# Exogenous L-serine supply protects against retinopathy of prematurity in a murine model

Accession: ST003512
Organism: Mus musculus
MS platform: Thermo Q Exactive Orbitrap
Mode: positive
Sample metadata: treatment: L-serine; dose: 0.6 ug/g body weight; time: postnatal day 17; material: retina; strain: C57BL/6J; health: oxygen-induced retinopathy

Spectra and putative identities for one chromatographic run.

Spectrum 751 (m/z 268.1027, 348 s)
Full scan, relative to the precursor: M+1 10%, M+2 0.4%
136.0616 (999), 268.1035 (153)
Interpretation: [M+H]+, C10H13N5O4, Nc1ncnc2c1ncn2C1OC(CO)C(O)C1O, Adenosine [level 2]. (Nucleosides, nucleotides, and analogues / Purine nucleosides).
Peak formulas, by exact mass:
  136.0616 C5H6N5+ protonated adenine
  268.1035 C10H14N5O4+ (precursor)

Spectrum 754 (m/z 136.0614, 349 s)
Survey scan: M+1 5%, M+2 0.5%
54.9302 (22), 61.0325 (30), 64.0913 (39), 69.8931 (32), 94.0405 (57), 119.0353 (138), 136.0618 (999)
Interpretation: Ion formula C5H6N5+; adduct and structure open. Confidence 1.00.
Peak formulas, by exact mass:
  94.0405 C4H4N3+ (CH2N2 lost)
  119.0353 C5H3N4+ (NH3 lost)
  136.0618 C5H6N5+ (precursor)

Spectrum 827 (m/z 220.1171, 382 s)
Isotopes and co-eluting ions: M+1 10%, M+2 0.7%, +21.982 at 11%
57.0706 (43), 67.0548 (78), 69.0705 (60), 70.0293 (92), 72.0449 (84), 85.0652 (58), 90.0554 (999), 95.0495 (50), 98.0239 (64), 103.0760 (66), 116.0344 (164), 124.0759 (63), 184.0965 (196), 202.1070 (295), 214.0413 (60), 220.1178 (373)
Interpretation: [M+H]+ of pantothenic acid (C9H17NO5); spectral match. CC(C)(CO)C(O)C(=O)NCCC(=O)O.
Peak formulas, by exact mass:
  57.0706 C4H9+ (C5H9NO5 lost)
  67.0548 C5H7+ (C4H11NO5 lost)
  69.0705 C5H9+ (C4H9NO5 lost)
  70.0293 C3H4NO+ (C6H14O4 lost)
  72.0449 C3H6NO+ (C6H12O4 lost)
  85.0652 C5H9O+ (C4H9NO4 lost)
  90.0554 C3H8NO2+ (C6H10O3 lost)
  95.0495 C6H7O+ (C3H11NO4 lost)
  98.0239 C4H4NO2+ (C5H14O3 lost)
  103.0760 C5H11O2+ (C4H7NO3 lost)
  116.0344 C4H6NO3+ (C5H12O2 lost)
  124.0759 C7H10NO+ (C2H8O4 lost)
  184.0965 C9H14NO3+ (2 H2O lost)
  202.1070 C9H16NO4+ (H2O lost)
  220.1178 C9H18NO5+ (precursor)
